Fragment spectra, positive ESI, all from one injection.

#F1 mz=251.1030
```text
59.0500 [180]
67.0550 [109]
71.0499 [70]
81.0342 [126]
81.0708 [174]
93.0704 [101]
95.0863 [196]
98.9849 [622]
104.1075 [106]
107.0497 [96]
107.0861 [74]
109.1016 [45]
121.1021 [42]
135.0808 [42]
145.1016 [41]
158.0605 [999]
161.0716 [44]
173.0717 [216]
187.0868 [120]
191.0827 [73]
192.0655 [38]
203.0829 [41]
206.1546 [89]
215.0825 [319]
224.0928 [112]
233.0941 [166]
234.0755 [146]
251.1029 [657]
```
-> Composition C12H15N2O4+; not identified further. Estimated probability 0.98. tR 14.7 min.
Peak assignments: m/z 251.1029 C12H15N2O4+ precursor; m/z 233.0941 C12H13N2O3+ (H2O lost); m/z 224.0928 C11H14NO4+ (HCN lost); m/z 215.0825 C12H11N2O2+ (2 H2O lost); m/z 203.0829 C11H11N2O2+ (CH4O2 lost); m/z 191.0827 C10H11N2O2+ (C2H4O2 lost); m/z 187.0868 C11H11N2O+ (CH2O2 + H2O lost); m/z 173.0717 C10H9N2O+ (C2H6O3 lost); m/z 161.0716 C9H9N2O+ (C3H6O3 lost); m/z 158.0605 C10H8NO+ (C2H7NO3 lost); m/z 145.1016 C11H13+ (CH2N2O4 lost); m/z 135.0808 C9H11O+ (C3H4N2O3 lost); m/z 121.1021 C9H13+ (C3H2N2O4 lost); m/z 109.1016 C8H13+ (C4H2N2O4 lost); m/z 107.0861 C8H11+ (C4H4N2O4 lost); m/z 107.0497 C7H7O+ (C5H8N2O3 lost); m/z 95.0863 C7H11+ (C5H4N2O4 lost); m/z 93.0704 C7H9+ (C5H6N2O4 lost); m/z 81.0708 C6H9+ (C6H6N2O4 lost); m/z 81.0342 C5H5O+ (C7H10N2O3 lost); m/z 71.0499 C4H7O+ (C8H8N2O3 lost); m/z 67.0550 C5H7+ (C7H8N2O4 lost); m/z 59.0500 C3H7O+ (C9H8N2O3 lost)

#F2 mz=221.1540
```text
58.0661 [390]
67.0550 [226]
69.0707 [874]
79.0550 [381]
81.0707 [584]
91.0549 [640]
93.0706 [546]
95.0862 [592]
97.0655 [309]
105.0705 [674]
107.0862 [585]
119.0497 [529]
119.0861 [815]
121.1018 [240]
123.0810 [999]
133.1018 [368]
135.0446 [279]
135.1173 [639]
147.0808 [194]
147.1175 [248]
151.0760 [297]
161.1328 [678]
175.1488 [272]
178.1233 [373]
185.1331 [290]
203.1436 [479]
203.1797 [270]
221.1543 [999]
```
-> Composition C14H21O2+; not identified further. Estimated probability 0.99. tR 14.7 min.
Peak assignments: m/z 221.1543 C14H21O2+ precursor; m/z 203.1436 C14H19O+ (H2O lost); m/z 185.1331 C14H17+ (2 H2O lost); m/z 175.1488 C13H19+ (CH2O2 lost); m/z 161.1328 C12H17+ (C2H4O2 lost); m/z 151.0760 C9H11O2+ (C5H10 lost); m/z 147.1175 C11H15+ (C3H6O2 lost); m/z 147.0808 C10H11O+ (C4H10O lost); m/z 135.1173 C10H15+ (C4H6O2 lost); m/z 135.0446 C8H7O2+ (C6H14 lost); m/z 133.1018 C10H13+ (C4H8O2 lost); m/z 123.0810 C8H11O+ (C6H10O lost); m/z 121.1018 C9H13+ (C5H8O2 lost); m/z 119.0861 C9H11+ (C5H10O2 lost); m/z 119.0497 C8H7O+ (C6H14O lost); m/z 107.0862 C8H11+ (C6H10O2 lost); m/z 105.0705 C8H9+ (C6H12O2 lost); m/z 97.0655 C6H9O+ (C8H12O lost); m/z 95.0862 C7H11+ (C7H10O2 lost); m/z 93.0706 C7H9+ (C7H12O2 lost); m/z 91.0549 C7H7+ (C7H14O2 lost); m/z 81.0707 C6H9+ (C8H12O2 lost); m/z 79.0550 C6H7+ (C8H14O2 lost); m/z 69.0707 C5H9+ (C9H12O2 lost); m/z 67.0550 C5H7+ (C9H14O2 lost)

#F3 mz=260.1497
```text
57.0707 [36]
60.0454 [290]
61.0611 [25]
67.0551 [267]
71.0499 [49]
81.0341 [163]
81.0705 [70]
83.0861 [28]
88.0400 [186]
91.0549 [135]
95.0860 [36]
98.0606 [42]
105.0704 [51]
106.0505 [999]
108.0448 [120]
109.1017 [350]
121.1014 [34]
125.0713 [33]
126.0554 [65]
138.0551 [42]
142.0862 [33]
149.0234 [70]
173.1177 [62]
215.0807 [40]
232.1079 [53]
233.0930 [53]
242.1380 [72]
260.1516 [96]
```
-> Likely formula C12H21NO5 ([M+H]+, ion C12H22NO5+). Estimated probability 0.97. tR 14.7 min.
Peak assignments: m/z 260.1516 C12H22NO5+ precursor; m/z 173.1177 C9H17O3+ (C3H5NO2 lost); m/z 138.0551 C7H8NO2+ (C5H14O3 lost); m/z 126.0554 C6H8NO2+ (C6H14O3 lost); m/z 109.1017 C8H13+ (C4H9NO5 lost); m/z 108.0448 C6H6NO+ (C6H16O4 lost); m/z 106.0505 C3H8NO3+ (C9H14O2 lost); m/z 105.0704 C8H9+ (C4H13NO5 lost); m/z 98.0606 C5H8NO+ (C7H14O4 lost); m/z 91.0549 C7H7+ (C5H15NO5 lost); m/z 88.0400 C3H6NO2+ (C9H16O3 lost); m/z 81.0705 C6H9+ (C6H13NO5 lost); m/z 81.0341 C5H5O+ (C7H17NO4 lost); m/z 71.0499 C4H7O+ (C8H15NO4 lost); m/z 67.0551 C5H7+ (C7H15NO5 lost); m/z 60.0454 C2H6NO+

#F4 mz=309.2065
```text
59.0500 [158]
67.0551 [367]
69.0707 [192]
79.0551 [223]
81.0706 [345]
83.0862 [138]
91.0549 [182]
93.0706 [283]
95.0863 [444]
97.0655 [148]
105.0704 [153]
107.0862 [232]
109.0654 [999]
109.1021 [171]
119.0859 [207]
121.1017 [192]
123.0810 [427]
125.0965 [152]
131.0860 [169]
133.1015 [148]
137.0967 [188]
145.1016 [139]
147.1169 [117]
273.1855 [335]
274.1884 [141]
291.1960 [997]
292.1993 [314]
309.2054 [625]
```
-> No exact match. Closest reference: FA 18:2;O3 ([M+H-2H2O]+ 293.2111), shifted by +15.9949 (+O). Ion formula C18H29O4+. The link is tentative. tR 14.7 min.
Peak assignments: m/z 309.2054 C18H29O4+ precursor; m/z 291.1960 C18H27O3+ (H2O lost); m/z 273.1855 C18H25O2+ (2 H2O lost); m/z 147.1169 C11H15+ (C7H14O4 lost); m/z 145.1016 C11H13+ (C7H16O4 lost); m/z 137.0967 C9H13O+ (C9H16O3 lost); m/z 133.1015 C10H13+ (C8H16O4 lost); m/z 131.0860 C10H11+ (C8H18O4 lost); m/z 125.0965 C8H13O+ (C10H16O3 lost); m/z 123.0810 C8H11O+ (C10H18O3 lost); m/z 121.1017 C9H13+ (C9H16O4 lost); m/z 119.0859 C9H11+ (C9H18O4 lost); m/z 109.1021 C8H13+; m/z 109.0654 C7H9O+; m/z 107.0862 C8H11+; m/z 105.0704 C8H9+; m/z 97.0655 C6H9O+; m/z 95.0863 C7H11+; m/z 93.0706 C7H9+; m/z 91.0549 C7H7+; m/z 83.0862 C6H11+; m/z 81.0706 C6H9+; m/z 79.0551 C6H7+; m/z 69.0707 C5H9+; m/z 67.0551 C5H7+

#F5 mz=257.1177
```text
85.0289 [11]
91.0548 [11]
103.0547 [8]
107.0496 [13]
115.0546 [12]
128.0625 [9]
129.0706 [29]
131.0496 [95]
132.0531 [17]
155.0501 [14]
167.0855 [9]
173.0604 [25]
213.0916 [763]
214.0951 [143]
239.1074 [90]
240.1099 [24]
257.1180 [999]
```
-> Composition C16H17O3+; not identified further. Estimated probability 1.00. tR 14.7 min.
Peak assignments: m/z 257.1180 C16H17O3+ precursor; m/z 239.1074 C16H15O2+ (H2O lost); m/z 213.0916 C14H13O2+ (C2H4O lost); m/z 131.0496 C9H7O+ (C7H10O2 lost)

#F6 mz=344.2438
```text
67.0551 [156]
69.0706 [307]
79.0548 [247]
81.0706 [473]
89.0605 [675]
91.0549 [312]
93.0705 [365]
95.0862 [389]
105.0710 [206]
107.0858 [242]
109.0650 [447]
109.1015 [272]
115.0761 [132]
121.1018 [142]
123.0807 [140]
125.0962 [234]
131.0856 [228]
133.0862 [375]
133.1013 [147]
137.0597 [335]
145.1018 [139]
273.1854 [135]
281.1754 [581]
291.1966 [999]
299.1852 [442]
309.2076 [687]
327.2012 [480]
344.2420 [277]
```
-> Likely formula C18H30O5 ([M+NH4]+, ion C18H34NO5+). Estimated probability 0.95. tR 14.8 min.
Peak assignments: m/z 344.2420 C18H34NO5+ precursor; m/z 309.2076 C18H29O4+ (H2O + NH3 lost); m/z 291.1966 C18H27O3+ (2 H2O + NH3 lost); m/z 281.1754 C16H25O4+ (C2H9NO lost); m/z 273.1854 C18H25O2+ (H9NO3 lost); m/z 145.1018 C11H13+ (C7H21NO5 lost); m/z 137.0597 C8H9O2+; m/z 133.1013 C10H13+; m/z 131.0856 C10H11+; m/z 125.0962 C8H13O+; m/z 123.0807 C8H11O+; m/z 121.1018 C9H13+; m/z 115.0761 C6H11O2+; m/z 109.1015 C8H13+; m/z 109.0650 C7H9O+; m/z 107.0858 C8H11+; m/z 105.0710 C8H9+; m/z 95.0862 C7H11+; m/z 93.0705 C7H9+; m/z 91.0549 C7H7+; m/z 81.0706 C6H9+; m/z 79.0548 C6H7+; m/z 69.0706 C5H9+; m/z 67.0551 C5H7+

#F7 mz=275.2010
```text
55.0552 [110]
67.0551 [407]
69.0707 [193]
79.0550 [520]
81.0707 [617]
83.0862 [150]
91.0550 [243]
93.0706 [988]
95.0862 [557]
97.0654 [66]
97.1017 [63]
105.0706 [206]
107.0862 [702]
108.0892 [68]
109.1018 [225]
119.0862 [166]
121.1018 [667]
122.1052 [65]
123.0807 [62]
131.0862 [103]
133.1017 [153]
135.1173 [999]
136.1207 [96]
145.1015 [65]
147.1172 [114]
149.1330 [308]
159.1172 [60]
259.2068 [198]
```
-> Composition C18H27O2+; not identified further. Likely class: Fatty Acyls. Estimated probability 1.00. tR 14.8 min.
Peak assignments: m/z 159.1172 C12H15+ (C6H12O2 lost); m/z 149.1330 C11H17+ (C7H10O2 lost); m/z 147.1172 C11H15+ (C7H12O2 lost); m/z 145.1015 C11H13+ (C7H14O2 lost); m/z 135.1173 C10H15+ (C8H12O2 lost); m/z 133.1017 C10H13+ (C8H14O2 lost); m/z 131.0862 C10H11+ (C8H16O2 lost); m/z 123.0807 C8H11O+ (C10H16O lost); m/z 121.1018 C9H13+ (C9H14O2 lost); m/z 119.0862 C9H11+ (C9H16O2 lost); m/z 109.1018 C8H13+ (C10H14O2 lost); m/z 107.0862 C8H11+ (C10H16O2 lost); m/z 105.0706 C8H9+ (C10H18O2 lost); m/z 97.1017 C7H13+ (C11H14O2 lost); m/z 97.0654 C6H9O+ (C12H18O lost); m/z 95.0862 C7H11+ (C11H16O2 lost); m/z 93.0706 C7H9+ (C11H18O2 lost); m/z 91.0550 C7H7+ (C11H20O2 lost); m/z 83.0862 C6H11+ (C12H16O2 lost); m/z 81.0707 C6H9+ (C12H18O2 lost); m/z 79.0550 C6H7+ (C12H20O2 lost); m/z 69.0707 C5H9+; m/z 67.0551 C5H7+; m/z 55.0552 C4H7+

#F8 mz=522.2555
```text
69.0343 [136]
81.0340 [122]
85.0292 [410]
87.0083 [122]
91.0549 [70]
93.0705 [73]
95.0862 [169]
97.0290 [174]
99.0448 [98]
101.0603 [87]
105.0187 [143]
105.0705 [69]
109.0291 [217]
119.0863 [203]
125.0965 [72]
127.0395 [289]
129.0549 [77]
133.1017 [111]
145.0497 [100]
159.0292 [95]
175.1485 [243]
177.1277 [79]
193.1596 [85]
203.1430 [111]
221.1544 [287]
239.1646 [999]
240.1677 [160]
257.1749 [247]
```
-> Likely formula C23H36O12 ([M+NH4]+, ion C23H40NO12+). Estimated probability 0.99. tR 14.8 min.
Peak assignments: m/z 239.1646 C14H23O3+; m/z 221.1544 C14H21O2+; m/z 193.1596 C13H21O+; m/z 177.1277 C12H17O+; m/z 175.1485 C13H19+; m/z 159.0292 C6H7O5+; m/z 145.0497 C6H9O4+; m/z 133.1017 C10H13+; m/z 129.0549 C6H9O3+; m/z 127.0395 C6H7O3+; m/z 125.0965 C8H13O+; m/z 119.0863 C9H11+; m/z 109.0291 C6H5O2+; m/z 105.0705 C8H9+; m/z 105.0187 C3H5O4+; m/z 101.0603 C5H9O2+; m/z 99.0448 C5H7O2+; m/z 97.0290 C5H5O2+; m/z 95.0862 C7H11+; m/z 93.0705 C7H9+; m/z 91.0549 C7H7+; m/z 87.0083 C3H3O3+; m/z 85.0292 C4H5O2+; m/z 81.0340 C5H5O+; m/z 69.0343 C4H5O+

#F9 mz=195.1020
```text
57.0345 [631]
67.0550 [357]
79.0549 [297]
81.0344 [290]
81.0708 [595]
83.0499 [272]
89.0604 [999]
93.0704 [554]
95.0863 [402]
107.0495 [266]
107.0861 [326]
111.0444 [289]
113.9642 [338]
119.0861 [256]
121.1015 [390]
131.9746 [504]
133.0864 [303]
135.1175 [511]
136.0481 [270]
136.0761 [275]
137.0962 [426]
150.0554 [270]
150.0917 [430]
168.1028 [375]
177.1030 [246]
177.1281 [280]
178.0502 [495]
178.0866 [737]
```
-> Composition C11H15O3+; not identified further. Estimated probability 0.99. tR 14.8 min.
Chance of each structure for C11H14O3 [M+H]+: CCC12C(=O)OCC1(C)C1C=CC2O1: 0.07; CCC12COC(=O)C1(C)C1C=CC2O1: 0.06; something else: 0.87
Peak assignments: m/z 137.0962 C9H13O+ (C2H2O2 lost); m/z 121.1015 C9H13+ (C2H2O3 lost); m/z 119.0861 C9H11+ (C2H4O3 lost); m/z 111.0444 C6H7O2+ (C5H8O lost); m/z 107.0861 C8H11+ (C3H4O3 lost); m/z 107.0495 C7H7O+ (C4H8O2 lost); m/z 95.0863 C7H11+ (C4H4O3 lost); m/z 93.0704 C7H9+ (C4H6O3 lost); m/z 83.0499 C5H7O+ (C6H8O2 lost); m/z 81.0708 C6H9+ (C5H6O3 lost); m/z 81.0344 C5H5O+ (C6H10O2 lost); m/z 79.0549 C6H7+ (C5H8O3 lost); m/z 67.0550 C5H7+ (C6H8O3 lost); m/z 57.0345 C3H5O+ (C8H10O2 lost)

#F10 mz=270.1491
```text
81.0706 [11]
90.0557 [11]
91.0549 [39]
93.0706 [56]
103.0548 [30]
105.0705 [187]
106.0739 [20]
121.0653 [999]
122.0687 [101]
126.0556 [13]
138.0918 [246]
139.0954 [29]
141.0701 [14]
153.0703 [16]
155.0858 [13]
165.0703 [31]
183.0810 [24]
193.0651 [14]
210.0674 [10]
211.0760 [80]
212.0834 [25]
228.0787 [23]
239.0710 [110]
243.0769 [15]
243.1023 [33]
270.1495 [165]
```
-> [M+H]+ of FA 9:4 amide of tyramine, C17H19NO2; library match, given at the level the spectrum supports. tR 14.8 min.
Peak assignments: m/z 270.1495 C17H20NO2+ precursor; m/z 138.0918 C8H12NO+ (C9H8O lost); m/z 121.0653 C8H9O+ (C9H11NO lost); m/z 105.0705 C8H9+ (C9H11NO2 lost); m/z 103.0548 C8H7+ (C9H13NO2 lost); m/z 93.0706 C7H9+ (C10H11NO2 lost); m/z 91.0549 C7H7+ (C10H13NO2 lost)

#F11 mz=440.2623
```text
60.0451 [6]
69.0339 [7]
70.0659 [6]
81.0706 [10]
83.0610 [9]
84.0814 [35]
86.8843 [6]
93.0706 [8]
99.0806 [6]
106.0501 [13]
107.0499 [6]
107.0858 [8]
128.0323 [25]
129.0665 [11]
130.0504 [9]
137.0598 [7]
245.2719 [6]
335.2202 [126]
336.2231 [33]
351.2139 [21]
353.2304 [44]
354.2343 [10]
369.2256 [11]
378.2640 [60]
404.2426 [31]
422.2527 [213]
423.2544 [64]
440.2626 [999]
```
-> Likely formula C21H39NO7 ([M+Na]+, ion C21H39NNaO7+). Estimated probability 0.97. tR 14.8 min.
Peak assignments: m/z 440.2626 C21H39NNaO7+ precursor; m/z 422.2527 C21H37NNaO6+ (H2O lost); m/z 378.2640 C20H37NNaO4+ (CH2O3 lost); m/z 335.2202 C18H32NaO4+ (C3H7NO3 lost); m/z 130.0504 C5H8NO3+; m/z 128.0323 C3H7NNaO3+; m/z 106.0501 C3H8NO3+; m/z 84.0814 C5H10N+; m/z 81.0706 C6H9+

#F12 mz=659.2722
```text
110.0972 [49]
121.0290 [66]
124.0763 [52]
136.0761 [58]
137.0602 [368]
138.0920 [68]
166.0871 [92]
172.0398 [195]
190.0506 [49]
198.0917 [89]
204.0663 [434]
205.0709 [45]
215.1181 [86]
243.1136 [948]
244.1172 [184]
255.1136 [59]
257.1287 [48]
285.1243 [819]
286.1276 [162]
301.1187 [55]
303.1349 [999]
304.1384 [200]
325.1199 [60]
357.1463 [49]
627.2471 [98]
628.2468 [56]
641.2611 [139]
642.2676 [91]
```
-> Likely formula C35H38N4O9 ([M+H]+, ion C35H39N4O9+). Likely class: Tetrapyrroles and derivatives. Estimated probability 0.93. tR 14.9 min.
Chance of each structure for C35H38N4O9 [M+H]+: COC(=O)C1C(=O)c2c([nH]c(Cc3[nH]c(C=O)c(C)c3CCO)c2C)C1c1[nH]c(C=C2NC(=O)C(C3CO3)=C2C)c(C)c1CCC(=O)O (in silico): 0.10; something else: 0.90
Peak assignments: m/z 627.2471 C34H35N4O8+ (CH4O lost); m/z 357.1463 C19H21N2O5+; m/z 325.1199 C18H17N2O4+; m/z 303.1349 C16H19N2O4+; m/z 285.1243 C16H17N2O3+; m/z 255.1136 C15H15N2O2+; m/z 243.1136 C14H15N2O2+; m/z 215.1181 C13H15N2O+; m/z 204.0663 C11H10NO3+; m/z 198.0917 C13H12NO+; m/z 190.0506 C10H8NO3+; m/z 172.0398 C10H6NO2+; m/z 166.0871 C9H12NO2+; m/z 138.0920 C8H12NO+; m/z 137.0602 C8H9O2+; m/z 136.0761 C8H10NO+; m/z 124.0763 C7H10NO+; m/z 121.0290 C7H5O2+; m/z 110.0972 C7H12N+

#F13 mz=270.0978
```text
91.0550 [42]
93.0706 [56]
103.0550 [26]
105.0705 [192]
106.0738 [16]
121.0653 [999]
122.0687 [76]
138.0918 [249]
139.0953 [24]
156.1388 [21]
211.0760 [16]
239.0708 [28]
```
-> Best ion formula, uncertain: C12H16NO6+. Estimated probability 0.52. tR 14.9 min.
Peak assignments: m/z 138.0918 C8H12NO+ (C4H4O5 lost); m/z 121.0653 C8H9O+ (C4H7NO5 lost); m/z 105.0705 C8H9+ (C4H7NO6 lost); m/z 93.0706 C7H9+ (C5H7NO6 lost); m/z 91.0550 C7H7+ (C5H9NO6 lost)

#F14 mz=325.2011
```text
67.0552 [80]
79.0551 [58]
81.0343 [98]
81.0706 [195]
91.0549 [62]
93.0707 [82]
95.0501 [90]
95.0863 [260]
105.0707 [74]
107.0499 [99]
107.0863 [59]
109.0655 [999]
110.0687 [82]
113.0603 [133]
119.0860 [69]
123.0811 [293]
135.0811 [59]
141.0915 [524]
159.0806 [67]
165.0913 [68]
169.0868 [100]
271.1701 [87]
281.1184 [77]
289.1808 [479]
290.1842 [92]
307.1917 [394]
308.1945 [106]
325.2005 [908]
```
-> Not annotated. tR 14.9 min.

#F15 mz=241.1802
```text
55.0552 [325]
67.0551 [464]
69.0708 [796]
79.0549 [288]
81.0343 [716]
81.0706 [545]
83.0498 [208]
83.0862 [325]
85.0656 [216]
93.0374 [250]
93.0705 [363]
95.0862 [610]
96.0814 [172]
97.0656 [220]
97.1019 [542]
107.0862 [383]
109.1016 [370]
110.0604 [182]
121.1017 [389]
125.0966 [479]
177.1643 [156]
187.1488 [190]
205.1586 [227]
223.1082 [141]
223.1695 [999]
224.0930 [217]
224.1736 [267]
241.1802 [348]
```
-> Composition C14H25O3+; not identified further. Estimated probability 0.99. tR 14.9 min.
Peak assignments: m/z 241.1802 C14H25O3+ precursor; m/z 223.1695 C14H23O2+ (H2O lost); m/z 187.1488 C14H19+ (3 H2O lost); m/z 177.1643 C13H21+ (CH2O2 + H2O lost); m/z 125.0966 C8H13O+ (C6H12O2 lost); m/z 121.1017 C9H13+ (C5H12O3 lost); m/z 109.1016 C8H13+ (C6H12O3 lost); m/z 107.0862 C8H11+ (C6H14O3 lost); m/z 97.1019 C7H13+ (C7H12O3 lost); m/z 97.0656 C6H9O+ (C8H16O2 lost); m/z 95.0862 C7H11+ (C7H14O3 lost); m/z 93.0705 C7H9+ (C7H16O3 lost); m/z 85.0656 C5H9O+ (C9H16O2 lost); m/z 83.0862 C6H11+ (C8H14O3 lost); m/z 83.0498 C5H7O+ (C9H18O2 lost); m/z 81.0706 C6H9+ (C8H16O3 lost); m/z 81.0343 C5H5O+ (C9H20O2 lost); m/z 79.0549 C6H7+ (C8H18O3 lost); m/z 69.0708 C5H9+ (C9H16O3 lost); m/z 67.0551 C5H7+ (C9H18O3 lost); m/z 55.0552 C4H7+ (C10H18O3 lost)

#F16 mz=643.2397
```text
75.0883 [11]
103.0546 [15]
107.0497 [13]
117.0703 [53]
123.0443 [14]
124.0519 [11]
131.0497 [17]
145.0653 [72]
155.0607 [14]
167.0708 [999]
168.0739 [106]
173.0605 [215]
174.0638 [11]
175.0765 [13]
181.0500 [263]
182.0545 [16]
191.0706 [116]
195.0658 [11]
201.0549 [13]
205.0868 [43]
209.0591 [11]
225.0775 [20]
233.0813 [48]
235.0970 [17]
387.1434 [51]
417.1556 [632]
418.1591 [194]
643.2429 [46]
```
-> Likely formula C33H38O13 ([M+H]+, ion C33H39O13+). Estimated probability 0.90. tR 14.9 min.
Peak assignments: m/z 643.2429 C33H39O13+ precursor; m/z 417.1556 C22H25O8+; m/z 233.0813 C13H13O4+; m/z 205.0868 C12H13O3+; m/z 191.0706 C11H11O3+; m/z 181.0500 C9H9O4+; m/z 173.0605 C11H9O2+; m/z 167.0708 C9H11O3+; m/z 145.0653 C10H9O+; m/z 117.0703 C9H9+

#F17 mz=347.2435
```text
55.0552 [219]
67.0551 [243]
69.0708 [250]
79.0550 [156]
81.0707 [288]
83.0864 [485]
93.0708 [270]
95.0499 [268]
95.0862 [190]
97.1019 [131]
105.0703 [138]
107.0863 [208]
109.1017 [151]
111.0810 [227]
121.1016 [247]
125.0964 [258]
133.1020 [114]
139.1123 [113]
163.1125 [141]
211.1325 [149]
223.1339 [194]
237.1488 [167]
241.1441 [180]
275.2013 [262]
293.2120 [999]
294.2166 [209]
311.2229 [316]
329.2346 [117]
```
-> Likely formula C18H34O6 ([M+H]+, ion C18H35O6+). Estimated probability 0.98. tR 15.0 min.
Peak assignments: m/z 329.2346 C18H33O5+ (H2O lost); m/z 311.2229 C18H31O4+ (2 H2O lost); m/z 293.2120 C18H29O3+ (3 H2O lost); m/z 275.2013 C18H27O2+ (H8O4 lost); m/z 163.1125 C11H15O+ (C7H20O5 lost); m/z 139.1123 C9H15O+; m/z 133.1020 C10H13+; m/z 125.0964 C8H13O+; m/z 121.1016 C9H13+; m/z 111.0810 C7H11O+; m/z 109.1017 C8H13+; m/z 107.0863 C8H11+; m/z 105.0703 C8H9+; m/z 97.1019 C7H13+; m/z 95.0862 C7H11+; m/z 95.0499 C6H7O+; m/z 93.0708 C7H9+; m/z 83.0864 C6H11+; m/z 81.0707 C6H9+; m/z 79.0550 C6H7+; m/z 69.0708 C5H9+; m/z 67.0551 C5H7+; m/z 55.0552 C4H7+

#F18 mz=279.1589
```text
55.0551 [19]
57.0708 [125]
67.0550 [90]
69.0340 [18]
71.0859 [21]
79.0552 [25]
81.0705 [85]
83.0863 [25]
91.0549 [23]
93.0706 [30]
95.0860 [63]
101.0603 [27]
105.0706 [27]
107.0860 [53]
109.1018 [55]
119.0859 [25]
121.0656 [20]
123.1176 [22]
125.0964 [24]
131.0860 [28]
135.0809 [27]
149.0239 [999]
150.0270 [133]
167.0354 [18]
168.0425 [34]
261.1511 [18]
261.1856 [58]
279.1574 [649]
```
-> [M+H]+ of C16H22O4. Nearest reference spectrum Dibutyl phthalate, CCCCOC(=O)c1ccccc1C(=O)OCCCC; the fit is partial, so an isomer is as likely. The isomer Diisobutyl phthalate (CC(C)COC(=O)c1ccccc1C(=O)OCC(C)C) fits about as well. tR 15.0 min.
Peak assignments: m/z 279.1574 C16H23O4+ precursor; m/z 167.0354 C8H7O4+ (C8H16 lost); m/z 149.0239 C8H5O3+ (C8H18O lost); m/z 131.0860 C10H11+ (C6H12O4 lost); m/z 123.1176 C9H15+ (C7H8O4 lost); m/z 119.0859 C9H11+ (C7H12O4 lost); m/z 109.1018 C8H13+ (C8H10O4 lost); m/z 105.0706 C8H9+ (C8H14O4 lost); m/z 95.0860 C7H11+ (C9H12O4 lost); m/z 81.0705 C6H9+ (C10H14O4 lost); m/z 79.0552 C6H7+; m/z 67.0550 C5H7+; m/z 57.0708 C4H9+; m/z 55.0551 C4H7+

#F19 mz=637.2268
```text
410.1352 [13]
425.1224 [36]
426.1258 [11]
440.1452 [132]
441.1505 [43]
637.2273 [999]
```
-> Likely formula C32H38O12 ([M+Na]+, ion C32H38NaO12+). Estimated probability 0.98. tR 15.0 min.
Chance of each structure for C32H38O12 [M+Na]+: buddlenol C, COc1cc(C(O)C(CO)Oc2c(OC)cc(C3OCC4C(c5cc(OC)c(O)c(OC)c5)OCC34)cc2OC)ccc1O: 0.43; COc1cc(C(O)C(OC)Oc2c(OC)cc(C3OCC4C(c5cc(OC)c(O)c(OC)c5)OCC34)cc2OC)ccc1O: 0.11; COc1cc(C2OCC3C(c4cc(OC)c(OC(CO)C(O)c5cccc(O)c5OC)c(OC)c4)OCC23)cc(OC)c1O: 0.07; COc1ccc(C(O)C(CO)Oc2c(OC)cc(C3OCC4C(c5cc(OC)c(O)c(OC)c5)OCC34)cc2OC)cc1O: 0.07; COc1cc(C(O)C(CO)Oc2c(OC)cc(C3OC(c4cc(OC)c(O)c(OC)c4)C4COCC34)cc2OC)ccc1O: 0.03; something else: 0.29
Peak assignments: m/z 637.2273 C32H38NaO12+ precursor; m/z 440.1452 C22H25NaO8+•; m/z 425.1224 C21H22NaO8+

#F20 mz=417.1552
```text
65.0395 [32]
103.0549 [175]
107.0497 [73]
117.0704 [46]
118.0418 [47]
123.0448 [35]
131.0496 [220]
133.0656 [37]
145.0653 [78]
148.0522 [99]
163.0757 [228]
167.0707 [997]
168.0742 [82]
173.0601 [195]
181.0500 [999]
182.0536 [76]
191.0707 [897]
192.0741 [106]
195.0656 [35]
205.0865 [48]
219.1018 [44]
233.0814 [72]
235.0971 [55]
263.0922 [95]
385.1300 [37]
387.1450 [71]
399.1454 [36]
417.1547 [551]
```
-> Composition C22H25O8+; not identified further. Estimated probability 1.00. tR 15.0 min.
Peak assignments: m/z 417.1547 C22H25O8+ precursor; m/z 387.1450 C21H23O7+ (CH2O lost); m/z 263.0922 C14H15O5+ (C8H10O3 lost); m/z 235.0971 C13H15O4+ (C9H10O4 lost); m/z 233.0814 C13H13O4+ (C9H12O4 lost); m/z 219.1018 C13H15O3+ (C9H10O5 lost); m/z 205.0865 C12H13O3+; m/z 191.0707 C11H11O3+; m/z 181.0500 C9H9O4+; m/z 173.0601 C11H9O2+; m/z 167.0707 C9H11O3+; m/z 163.0757 C10H11O2+; m/z 145.0653 C10H9O+; m/z 131.0496 C9H7O+; m/z 117.0704 C9H9+; m/z 107.0497 C7H7O+; m/z 103.0549 C8H7+

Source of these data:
Organism: Cyrtopodium glutiniferum
Instrument: Q Exactive Plus
Preparation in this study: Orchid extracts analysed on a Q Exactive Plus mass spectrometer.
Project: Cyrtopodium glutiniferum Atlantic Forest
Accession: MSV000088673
